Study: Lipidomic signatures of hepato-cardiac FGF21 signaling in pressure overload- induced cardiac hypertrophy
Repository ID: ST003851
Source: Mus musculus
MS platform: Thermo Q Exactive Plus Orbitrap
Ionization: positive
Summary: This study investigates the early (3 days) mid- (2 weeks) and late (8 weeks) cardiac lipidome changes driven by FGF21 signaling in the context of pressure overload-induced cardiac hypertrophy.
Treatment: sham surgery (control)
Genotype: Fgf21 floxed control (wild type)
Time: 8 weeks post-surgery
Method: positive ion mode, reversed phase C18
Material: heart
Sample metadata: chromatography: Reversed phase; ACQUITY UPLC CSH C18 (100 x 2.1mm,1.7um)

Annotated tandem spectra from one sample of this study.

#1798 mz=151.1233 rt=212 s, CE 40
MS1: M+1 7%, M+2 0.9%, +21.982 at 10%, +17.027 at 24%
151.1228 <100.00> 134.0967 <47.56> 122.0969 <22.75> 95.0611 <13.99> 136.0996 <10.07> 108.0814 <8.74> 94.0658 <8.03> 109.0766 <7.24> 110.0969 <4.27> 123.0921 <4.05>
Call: The ion is C9H15N2+. (p = 0.99).
Fragment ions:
- 94.0658: C6H8N+
- 95.0611: C5H7N2+
- 108.0814: C7H10N+
- 109.0766: C6H9N2+
- 110.0969: C7H12N+
- 123.0921: C7H11N2+
- 151.1228: C9H15N2+ precursor

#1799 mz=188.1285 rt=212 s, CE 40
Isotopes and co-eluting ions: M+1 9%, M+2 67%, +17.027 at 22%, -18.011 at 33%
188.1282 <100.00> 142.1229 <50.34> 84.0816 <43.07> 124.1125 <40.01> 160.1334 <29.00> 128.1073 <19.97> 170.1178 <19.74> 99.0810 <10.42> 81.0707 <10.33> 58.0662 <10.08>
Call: The ion is C9H18NO3+. (p = 0.99).
Fragment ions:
- 58.0662: C3H8N+
- 81.0707: C6H9+
- 84.0816: C5H10N+
- 99.0810: C6H11O+
- 124.1125: C8H14N+
- 128.1073: C7H14NO+
- 142.1229: C8H16NO+
- 160.1334: C8H18NO2+
- 170.1178: C9H16NO2+
- 188.1282: C9H18NO3+ precursor

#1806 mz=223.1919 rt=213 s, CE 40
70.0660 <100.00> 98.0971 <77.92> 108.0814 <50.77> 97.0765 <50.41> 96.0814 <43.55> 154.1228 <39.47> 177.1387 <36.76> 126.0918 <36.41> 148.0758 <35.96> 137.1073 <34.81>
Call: The ion is C12H23N4+. This ion alone may not settle the call. (p = 0.95).
Fragment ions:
- 70.0660: C4H8N+
- 96.0814: C6H10N+
- 97.0765: C5H9N2+
- 98.0971: C6H12N+
- 108.0814: C7H10N+
- 137.1073: C8H13N2+
- 177.1387: C11H17N2+

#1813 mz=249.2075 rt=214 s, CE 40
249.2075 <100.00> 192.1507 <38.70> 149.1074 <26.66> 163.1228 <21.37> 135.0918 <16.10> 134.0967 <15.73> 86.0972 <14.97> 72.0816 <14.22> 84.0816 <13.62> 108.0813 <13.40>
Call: The ion is C14H25N4+. This ion alone may not settle the call. (p = 0.90).
Fragment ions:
- 72.0816: C4H10N+
- 84.0816: C5H10N+
- 86.0972: C5H12N+
- 108.0813: C7H10N+
- 149.1074: C9H13N2+
- 192.1507: C11H18N3+
- 249.2075: C14H25N4+ precursor

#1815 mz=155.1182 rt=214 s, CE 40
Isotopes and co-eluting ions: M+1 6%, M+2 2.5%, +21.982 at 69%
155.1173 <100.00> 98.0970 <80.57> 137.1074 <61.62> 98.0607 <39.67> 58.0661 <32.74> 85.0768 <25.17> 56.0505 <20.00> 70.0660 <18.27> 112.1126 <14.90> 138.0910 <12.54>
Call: The ion is C8H15N2O+. (p = 0.99).
Fragment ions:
- 56.0505: C3H6N+
- 58.0661: C3H8N+
- 70.0660: C4H8N+
- 85.0768: C4H9N2+
- 98.0607: C5H8NO+
- 98.0970: C6H12N+
- 112.1126: C7H14N+
- 137.1074: C8H13N2+
- 155.1173: C8H15N2O+ precursor

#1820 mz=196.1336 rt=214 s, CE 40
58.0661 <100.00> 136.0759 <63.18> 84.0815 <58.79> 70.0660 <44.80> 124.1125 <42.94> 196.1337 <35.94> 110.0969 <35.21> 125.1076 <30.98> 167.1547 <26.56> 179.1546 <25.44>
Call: The ion is C11H18NO2+. (p = 0.98).
Fragment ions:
- 58.0661: C3H8N+
- 70.0660: C4H8N+
- 84.0815: C5H10N+
- 110.0969: C7H12N+
- 124.1125: C8H14N+
- 136.0759: C8H10NO+
- 196.1337: C11H18NO2+ precursor

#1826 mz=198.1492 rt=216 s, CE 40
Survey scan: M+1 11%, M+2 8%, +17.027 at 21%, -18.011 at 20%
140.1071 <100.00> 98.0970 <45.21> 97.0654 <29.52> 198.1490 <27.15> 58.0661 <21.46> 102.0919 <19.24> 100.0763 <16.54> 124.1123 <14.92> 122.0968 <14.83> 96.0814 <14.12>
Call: The ion is C11H20NO2+. (p = 0.97).
Fragment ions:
- 58.0661: C3H8N+
- 96.0814: C6H10N+
- 97.0654: C6H9O+
- 98.0970: C6H12N+
- 100.0763: C5H10NO+
- 102.0919: C5H12NO+
- 124.1123: C8H14N+
- 140.1071: C8H14NO+
- 198.1490: C11H20NO2+ precursor

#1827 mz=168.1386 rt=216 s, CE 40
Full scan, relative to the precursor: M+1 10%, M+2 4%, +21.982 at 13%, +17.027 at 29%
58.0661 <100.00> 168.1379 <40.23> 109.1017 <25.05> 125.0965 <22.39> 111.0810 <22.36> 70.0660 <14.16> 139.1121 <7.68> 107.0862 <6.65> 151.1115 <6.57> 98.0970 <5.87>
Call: The ion is C10H18NO+. (p = 0.99).
Fragment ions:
- 58.0661: C3H8N+
- 70.0660: C4H8N+
- 98.0970: C6H12N+
- 107.0862: C8H11+
- 109.1017: C8H13+
- 111.0810: C7H11O+
- 125.0965: C8H13O+
- 139.1121: C9H15O+
- 168.1379: C10H18NO+ precursor

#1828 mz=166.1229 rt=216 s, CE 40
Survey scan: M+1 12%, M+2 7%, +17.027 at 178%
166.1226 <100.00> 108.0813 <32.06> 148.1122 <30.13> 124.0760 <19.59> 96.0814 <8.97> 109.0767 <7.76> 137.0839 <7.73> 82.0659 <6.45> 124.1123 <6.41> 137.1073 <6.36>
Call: The ion is C10H16NO+. (p = 1.00).
Fragment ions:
- 82.0659: C5H8N+
- 96.0814: C6H10N+
- 108.0813: C7H10N+
- 124.0760: C7H10NO+
- 124.1123: C8H14N+
- 137.0839: C8H11NO+•
- 148.1122: C10H14N+
- 166.1226: C10H16NO+ precursor

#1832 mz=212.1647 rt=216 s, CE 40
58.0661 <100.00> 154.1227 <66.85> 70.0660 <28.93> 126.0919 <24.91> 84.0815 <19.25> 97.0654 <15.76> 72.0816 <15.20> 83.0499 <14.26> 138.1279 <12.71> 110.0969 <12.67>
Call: The ion is C12H22NO2+. (p = 0.96).
Fragment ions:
- 58.0661: C3H8N+
- 70.0660: C4H8N+
- 72.0816: C4H10N+
- 83.0499: C5H7O+
- 84.0815: C5H10N+
- 97.0654: C6H9O+
- 110.0969: C7H12N+
- 126.0919: C7H12NO+
- 138.1279: C9H16N+
- 154.1227: C9H16NO+

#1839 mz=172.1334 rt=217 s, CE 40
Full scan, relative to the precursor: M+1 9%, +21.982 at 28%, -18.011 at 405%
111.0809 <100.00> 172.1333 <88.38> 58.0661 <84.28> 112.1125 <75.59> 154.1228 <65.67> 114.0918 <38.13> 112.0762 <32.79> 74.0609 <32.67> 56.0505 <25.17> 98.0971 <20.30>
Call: The ion is C9H18NO2+. (p = 0.96).
Fragment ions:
- 56.0505: C3H6N+
- 58.0661: C3H8N+
- 74.0609: C3H8NO+
- 98.0971: C6H12N+
- 111.0809: C7H11O+
- 112.0762: C6H10NO+
- 112.1125: C7H14N+
- 114.0918: C6H12NO+
- 154.1228: C9H16NO+
- 172.1333: C9H18NO2+ precursor

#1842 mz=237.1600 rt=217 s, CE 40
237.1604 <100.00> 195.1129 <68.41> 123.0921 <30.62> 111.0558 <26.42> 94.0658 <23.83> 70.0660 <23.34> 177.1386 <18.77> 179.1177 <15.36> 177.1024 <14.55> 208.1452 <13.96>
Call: The ion is C13H21N2O2+. This ion alone may not settle the call. (p = 0.96).
Fragment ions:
- 70.0660: C4H8N+
- 94.0658: C6H8N+
- 111.0558: C5H7N2O+
- 123.0921: C7H11N2+
- 177.1024: C10H13N2O+
- 195.1129: C10H15N2O2+
- 237.1604: C13H21N2O2+ precursor

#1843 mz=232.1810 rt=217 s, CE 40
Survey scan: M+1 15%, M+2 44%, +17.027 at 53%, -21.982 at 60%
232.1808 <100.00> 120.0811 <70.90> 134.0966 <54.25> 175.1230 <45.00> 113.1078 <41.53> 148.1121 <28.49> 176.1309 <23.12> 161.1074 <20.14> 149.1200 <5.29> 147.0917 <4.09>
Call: The ion is C14H22N3+. This ion alone may not settle the call. (p = 0.97).
Fragment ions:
- 113.1078: C6H13N2+
- 120.0811: C8H10N+
- 147.0917: C9H11N2+
- 148.1121: C10H14N+
- 161.1074: C10H13N2+
- 175.1230: C11H15N2+
- 176.1309: C11H16N2+•
- 232.1808: C14H22N3+ precursor

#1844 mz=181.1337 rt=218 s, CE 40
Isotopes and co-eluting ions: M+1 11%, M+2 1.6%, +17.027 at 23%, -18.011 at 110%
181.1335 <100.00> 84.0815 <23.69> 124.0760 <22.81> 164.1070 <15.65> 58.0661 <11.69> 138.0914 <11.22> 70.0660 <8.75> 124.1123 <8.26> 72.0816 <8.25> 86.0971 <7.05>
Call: The ion is C10H17N2O+. (p = 0.99).
Fragment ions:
- 58.0661: C3H8N+
- 70.0660: C4H8N+
- 72.0816: C4H10N+
- 84.0815: C5H10N+
- 86.0971: C5H12N+
- 124.0760: C7H10NO+
- 124.1123: C8H14N+
- 138.0914: C8H12NO+
- 164.1070: C10H14NO+
- 181.1335: C10H17N2O+ precursor

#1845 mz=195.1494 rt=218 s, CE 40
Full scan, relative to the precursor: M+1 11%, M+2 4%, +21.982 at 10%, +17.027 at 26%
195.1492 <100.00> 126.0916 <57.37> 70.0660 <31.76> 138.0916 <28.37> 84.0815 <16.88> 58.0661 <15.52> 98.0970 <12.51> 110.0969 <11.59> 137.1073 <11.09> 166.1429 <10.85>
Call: The ion is C11H19N2O+. (p = 0.99).
Fragment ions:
- 58.0661: C3H8N+
- 70.0660: C4H8N+
- 84.0815: C5H10N+
- 98.0970: C6H12N+
- 110.0969: C7H12N+
- 126.0916: C7H12NO+
- 137.1073: C8H13N2+
- 138.0916: C8H12NO+
- 195.1492: C11H19N2O+ precursor

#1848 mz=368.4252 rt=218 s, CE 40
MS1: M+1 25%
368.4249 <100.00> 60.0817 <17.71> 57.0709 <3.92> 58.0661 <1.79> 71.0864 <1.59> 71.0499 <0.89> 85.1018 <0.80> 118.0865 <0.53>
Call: The ion is C25H54N+. Class: Organonitrogen compounds. (p = 0.99).
Fragment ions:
- 57.0709: C4H9+
- 58.0661: C3H8N+
- 60.0817: C3H10N+
- 71.0864: C5H11+
- 85.1018: C6H13+
- 368.4249: C25H54N+ precursor

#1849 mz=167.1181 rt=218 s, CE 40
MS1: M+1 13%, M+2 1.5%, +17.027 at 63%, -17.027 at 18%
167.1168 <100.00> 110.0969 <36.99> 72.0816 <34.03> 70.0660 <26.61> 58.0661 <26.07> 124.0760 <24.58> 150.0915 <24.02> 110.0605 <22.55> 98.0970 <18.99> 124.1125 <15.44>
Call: Unassigned.

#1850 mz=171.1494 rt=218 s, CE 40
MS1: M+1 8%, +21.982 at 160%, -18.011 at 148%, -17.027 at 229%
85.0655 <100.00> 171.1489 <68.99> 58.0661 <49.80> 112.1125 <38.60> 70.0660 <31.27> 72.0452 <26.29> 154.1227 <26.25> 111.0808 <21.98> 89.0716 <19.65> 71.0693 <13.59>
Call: C9H19N2O+; most likely C9H18N2O as [M+H]+. No structure assigned. (p = 0.77).
Fragment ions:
- 58.0661: C3H8N+
- 70.0660: C4H8N+
- 72.0452: C3H6NO+
- 85.0655: C5H9O+
- 89.0716: C3H9N2O+
- 111.0808: C7H11O+
- 112.1125: C7H14N+
- 154.1227: C9H16NO+
- 171.1489: C9H19N2O+ precursor

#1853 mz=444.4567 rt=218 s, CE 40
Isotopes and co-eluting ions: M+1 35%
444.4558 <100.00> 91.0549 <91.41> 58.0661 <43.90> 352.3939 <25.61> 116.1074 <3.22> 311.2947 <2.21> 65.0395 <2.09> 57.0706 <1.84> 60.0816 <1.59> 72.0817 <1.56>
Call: Unknown.

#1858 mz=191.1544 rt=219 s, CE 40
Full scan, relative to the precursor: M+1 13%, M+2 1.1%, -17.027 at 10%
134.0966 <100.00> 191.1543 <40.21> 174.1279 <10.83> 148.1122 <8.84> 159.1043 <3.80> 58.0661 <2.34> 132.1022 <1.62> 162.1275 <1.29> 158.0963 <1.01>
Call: The ion is C12H19N2+. (p = 0.99).
Fragment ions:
- 148.1122: C10H14N+
- 174.1279: C12H16N+
- 191.1543: C12H19N2+ precursor

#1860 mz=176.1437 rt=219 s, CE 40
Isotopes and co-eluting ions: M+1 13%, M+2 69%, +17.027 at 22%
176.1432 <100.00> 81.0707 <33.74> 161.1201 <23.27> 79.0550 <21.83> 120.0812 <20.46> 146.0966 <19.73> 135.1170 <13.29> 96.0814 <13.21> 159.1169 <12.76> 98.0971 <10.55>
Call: The ion is C12H18N+. (p = 0.95).
Fragment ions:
- 79.0550: C6H7+
- 81.0707: C6H9+
- 96.0814: C6H10N+
- 98.0971: C6H12N+
- 120.0812: C8H10N+
- 135.1170: C10H15+
- 146.0966: C10H12N+
- 159.1169: C12H15+
- 161.1201: C11H15N+•
- 176.1432: C12H18N+ precursor

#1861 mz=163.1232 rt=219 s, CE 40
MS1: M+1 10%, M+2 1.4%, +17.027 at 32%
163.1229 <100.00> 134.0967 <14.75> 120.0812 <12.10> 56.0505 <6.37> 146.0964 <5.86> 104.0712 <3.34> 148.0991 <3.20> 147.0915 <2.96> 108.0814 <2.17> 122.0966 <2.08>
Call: The ion is C10H15N2+. (p = 1.00).
Fragment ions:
- 56.0505: C3H6N+
- 108.0814: C7H10N+
- 120.0812: C8H10N+
- 146.0964: C10H12N+
- 147.0915: C9H11N2+
- 163.1229: C10H15N2+ precursor

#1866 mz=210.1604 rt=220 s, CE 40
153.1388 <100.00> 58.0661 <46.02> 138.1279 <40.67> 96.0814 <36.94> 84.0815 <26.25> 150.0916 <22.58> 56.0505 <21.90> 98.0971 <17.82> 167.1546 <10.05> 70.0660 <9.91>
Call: The ion is C11H20N3O+. This ion alone may not settle the call. (p = 0.97).
Fragment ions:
- 56.0505: C3H6N+
- 58.0661: C3H8N+
- 70.0660: C4H8N+
- 84.0815: C5H10N+
- 96.0814: C6H10N+
- 98.0971: C6H12N+
- 138.1279: C9H16N+
- 150.0916: C9H12NO+
- 153.1388: C9H17N2+
- 167.1546: C10H19N2+

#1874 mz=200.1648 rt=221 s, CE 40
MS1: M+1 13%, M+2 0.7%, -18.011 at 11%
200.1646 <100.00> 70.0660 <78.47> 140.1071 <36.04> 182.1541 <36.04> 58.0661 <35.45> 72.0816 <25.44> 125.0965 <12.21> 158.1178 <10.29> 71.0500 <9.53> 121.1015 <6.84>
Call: The ion is C11H22NO2+. (p = 0.93).
Fragment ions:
- 58.0661: C3H8N+
- 70.0660: C4H8N+
- 71.0500: C4H7O+
- 72.0816: C4H10N+
- 121.1015: C9H13+
- 125.0965: C8H13O+
- 140.1071: C8H14NO+
- 158.1178: C8H16NO2+
- 182.1541: C11H20NO+
- 200.1646: C11H22NO2+ precursor

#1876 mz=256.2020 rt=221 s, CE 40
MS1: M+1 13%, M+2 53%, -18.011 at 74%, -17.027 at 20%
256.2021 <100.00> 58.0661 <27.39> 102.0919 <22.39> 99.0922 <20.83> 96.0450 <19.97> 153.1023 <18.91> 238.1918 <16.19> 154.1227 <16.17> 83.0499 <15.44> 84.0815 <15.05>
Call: Formula only (level 4): C13H25N3O2, [M+H]+.
Fragment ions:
- 58.0661: C3H8N+
- 83.0499: C5H7O+
- 84.0815: C5H10N+
- 96.0450: C5H6NO+
- 99.0922: C5H11N2+
- 102.0919: C5H12NO+
- 153.1023: C8H13N2O+
- 154.1227: C9H16NO+
- 238.1918: C13H24N3O+
- 256.2021: C13H26N3O2+ precursor

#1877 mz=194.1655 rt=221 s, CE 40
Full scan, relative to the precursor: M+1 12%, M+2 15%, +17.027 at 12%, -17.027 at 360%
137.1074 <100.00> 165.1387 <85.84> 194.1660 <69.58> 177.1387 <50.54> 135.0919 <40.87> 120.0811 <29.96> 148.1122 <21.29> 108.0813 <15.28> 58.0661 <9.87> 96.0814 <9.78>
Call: The ion is C11H20N3+. (p = 0.99).
Fragment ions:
- 58.0661: C3H8N+
- 96.0814: C6H10N+
- 108.0813: C7H10N+
- 120.0811: C8H10N+
- 137.1074: C8H13N2+
- 148.1122: C10H14N+
- 165.1387: C10H17N2+
- 177.1387: C11H17N2+
- 194.1660: C11H20N3+ precursor

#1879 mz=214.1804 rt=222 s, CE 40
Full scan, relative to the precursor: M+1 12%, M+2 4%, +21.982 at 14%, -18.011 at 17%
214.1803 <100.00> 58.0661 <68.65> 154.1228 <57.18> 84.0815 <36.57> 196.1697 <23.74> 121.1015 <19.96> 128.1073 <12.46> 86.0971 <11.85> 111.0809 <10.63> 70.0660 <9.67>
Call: The ion is C12H24NO2+. (p = 0.99).
Fragment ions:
- 58.0661: C3H8N+
- 70.0660: C4H8N+
- 84.0815: C5H10N+
- 86.0971: C5H12N+
- 111.0809: C7H11O+
- 121.1015: C9H13+
- 128.1073: C7H14NO+
- 154.1228: C9H16NO+
- 196.1697: C12H22NO+
- 214.1803: C12H24NO2+ precursor

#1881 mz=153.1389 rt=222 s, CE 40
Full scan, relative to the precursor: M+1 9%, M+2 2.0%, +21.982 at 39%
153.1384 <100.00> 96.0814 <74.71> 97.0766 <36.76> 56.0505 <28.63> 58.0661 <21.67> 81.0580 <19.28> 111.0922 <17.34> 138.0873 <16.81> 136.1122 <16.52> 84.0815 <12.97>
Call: The ion is C9H17N2+. (p = 1.00).
Fragment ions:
- 56.0505: C3H6N+
- 58.0661: C3H8N+
- 84.0815: C5H10N+
- 96.0814: C6H10N+
- 97.0766: C5H9N2+
- 111.0922: C6H11N2+
- 136.1122: C9H14N+
- 153.1384: C9H17N2+ precursor

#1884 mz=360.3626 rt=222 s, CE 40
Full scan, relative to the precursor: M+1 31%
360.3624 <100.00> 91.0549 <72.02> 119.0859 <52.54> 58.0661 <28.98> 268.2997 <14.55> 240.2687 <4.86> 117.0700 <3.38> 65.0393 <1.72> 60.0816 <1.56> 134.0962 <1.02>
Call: C25H46N+; most likely C25H46N as [M]+. No structure assigned. Class: Benzene and substituted derivatives. (p = 0.97).
Fragment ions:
- 58.0661: C3H8N+
- 91.0549: C7H7+
- 117.0700: C9H9+
- 119.0859: C9H11+
- 240.2687: C16H34N+
- 360.3624: C25H46N+ precursor
Possible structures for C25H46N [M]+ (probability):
- (4-ethylphenyl)methyl-dimethyl-tetradecylazanium, CCCCCCCCCCCCCC[N+](C)(C)Cc1ccc(CC)cc1 (49%)
- Cetalkonium, CCCCCCCCCCCCCCCC[N+](C)(C)Cc1ccccc1 (13%)
- something else (38%)

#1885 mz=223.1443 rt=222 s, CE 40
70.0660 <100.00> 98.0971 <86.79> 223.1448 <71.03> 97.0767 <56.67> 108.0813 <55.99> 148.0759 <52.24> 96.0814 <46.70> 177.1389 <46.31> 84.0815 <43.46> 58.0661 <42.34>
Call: The ion is C12H19N2O2+. This ion alone may not settle the call. (p = 0.97).
Fragment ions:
- 58.0661: C3H8N+
- 70.0660: C4H8N+
- 84.0815: C5H10N+
- 96.0814: C6H10N+
- 97.0767: C5H9N2+
- 98.0971: C6H12N+
- 108.0813: C7H10N+
- 148.0759: C9H10NO+
- 177.1389: C11H17N2+
- 223.1448: C12H19N2O2+ precursor

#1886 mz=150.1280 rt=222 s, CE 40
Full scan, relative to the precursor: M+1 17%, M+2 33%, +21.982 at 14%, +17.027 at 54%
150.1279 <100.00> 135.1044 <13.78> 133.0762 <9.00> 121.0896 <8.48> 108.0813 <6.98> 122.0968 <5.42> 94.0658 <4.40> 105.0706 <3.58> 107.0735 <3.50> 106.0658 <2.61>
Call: The ion is C10H16N+. (p = 1.00).
Fragment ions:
- 94.0658: C6H8N+
- 105.0706: C8H9+
- 106.0658: C7H8N+
- 107.0735: C7H9N+•
- 108.0813: C7H10N+
- 121.0896: C8H11N+•
- 150.1279: C10H16N+ precursor

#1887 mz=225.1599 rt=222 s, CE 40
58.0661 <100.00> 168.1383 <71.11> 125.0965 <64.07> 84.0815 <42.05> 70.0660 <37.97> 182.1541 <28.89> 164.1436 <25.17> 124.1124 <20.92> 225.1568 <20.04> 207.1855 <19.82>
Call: The ion is C12H21N2O2+. This ion alone may not settle the call. (p = 0.94).
Fragment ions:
- 58.0661: C3H8N+
- 70.0660: C4H8N+
- 84.0815: C5H10N+
- 124.1124: C8H14N+
- 125.0965: C8H13O+
- 164.1436: C11H18N+
- 168.1383: C10H18NO+
- 182.1541: C11H20NO+

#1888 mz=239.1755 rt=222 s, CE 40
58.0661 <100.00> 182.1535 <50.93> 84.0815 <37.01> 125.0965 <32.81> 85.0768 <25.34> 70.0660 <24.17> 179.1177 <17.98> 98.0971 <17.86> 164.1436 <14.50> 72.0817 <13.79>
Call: The ion is C13H23N2O2+. This ion alone may not settle the call. (p = 0.90).
Fragment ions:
- 58.0661: C3H8N+
- 70.0660: C4H8N+
- 72.0817: C4H10N+
- 84.0815: C5H10N+
- 85.0768: C4H9N2+
- 98.0971: C6H12N+
- 125.0965: C8H13O+
- 164.1436: C11H18N+

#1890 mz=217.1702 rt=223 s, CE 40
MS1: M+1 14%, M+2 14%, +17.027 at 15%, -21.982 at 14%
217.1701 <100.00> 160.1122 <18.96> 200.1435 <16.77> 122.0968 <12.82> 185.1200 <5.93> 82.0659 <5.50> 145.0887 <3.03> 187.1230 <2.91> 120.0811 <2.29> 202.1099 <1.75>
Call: C14H21N2+; most likely C14H20N2 as [M+H]+. No structure assigned. (p = 0.86).
Fragment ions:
- 82.0659: C5H8N+
- 120.0811: C8H10N+
- 145.0887: C10H11N+•
- 160.1122: C11H14N+
- 185.1200: C13H15N+•
- 187.1230: C12H15N2+
- 200.1435: C14H18N+
- 217.1701: C14H21N2+ precursor

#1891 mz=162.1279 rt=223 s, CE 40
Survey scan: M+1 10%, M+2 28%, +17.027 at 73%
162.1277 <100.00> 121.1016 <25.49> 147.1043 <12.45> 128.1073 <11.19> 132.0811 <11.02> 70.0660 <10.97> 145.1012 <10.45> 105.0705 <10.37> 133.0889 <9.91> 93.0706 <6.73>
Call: The ion is C11H16N+. (p = 0.92).
Fragment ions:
- 70.0660: C4H8N+
- 93.0706: C7H9+
- 105.0705: C8H9+
- 121.1016: C9H13+
- 132.0811: C9H10N+
- 145.1012: C11H13+
- 147.1043: C10H13N+•
- 162.1277: C11H16N+ precursor

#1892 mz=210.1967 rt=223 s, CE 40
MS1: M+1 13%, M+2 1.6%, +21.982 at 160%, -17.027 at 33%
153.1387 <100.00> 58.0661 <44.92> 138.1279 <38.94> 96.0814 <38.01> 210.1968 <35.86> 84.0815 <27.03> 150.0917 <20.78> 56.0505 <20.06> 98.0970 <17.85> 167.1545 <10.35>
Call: The ion is C12H24N3+. (p = 0.91).
Fragment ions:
- 56.0505: C3H6N+
- 58.0661: C3H8N+
- 84.0815: C5H10N+
- 96.0814: C6H10N+
- 98.0970: C6H12N+
- 138.1279: C9H16N+
- 153.1387: C9H17N2+
- 167.1545: C10H19N2+
- 210.1968: C12H24N3+ precursor

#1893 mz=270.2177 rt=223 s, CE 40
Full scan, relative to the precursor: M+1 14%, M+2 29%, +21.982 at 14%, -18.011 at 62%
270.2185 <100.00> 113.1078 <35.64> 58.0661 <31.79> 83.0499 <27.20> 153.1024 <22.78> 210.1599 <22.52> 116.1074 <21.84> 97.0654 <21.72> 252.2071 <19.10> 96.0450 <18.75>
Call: C14H28N3O2+ fits the precursor and fragments; [M+H]+ of C14H27N3O2. Structure not assigned.
Fragment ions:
- 58.0661: C3H8N+
- 83.0499: C5H7O+
- 96.0450: C5H6NO+
- 97.0654: C6H9O+
- 113.1078: C6H13N2+
- 116.1074: C6H14NO+
- 153.1024: C8H13N2O+
- 252.2071: C14H26N3O+
- 270.2185: C14H28N3O2+ precursor

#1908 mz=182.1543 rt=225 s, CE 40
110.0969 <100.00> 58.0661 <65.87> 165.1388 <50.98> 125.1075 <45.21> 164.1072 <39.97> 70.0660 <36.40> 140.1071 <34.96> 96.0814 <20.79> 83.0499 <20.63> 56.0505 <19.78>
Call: The ion is C11H20NO+. (p = 0.91).
Fragment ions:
- 56.0505: C3H6N+
- 58.0661: C3H8N+
- 70.0660: C4H8N+
- 83.0499: C5H7O+
- 96.0814: C6H10N+
- 110.0969: C7H12N+
- 140.1071: C8H14NO+
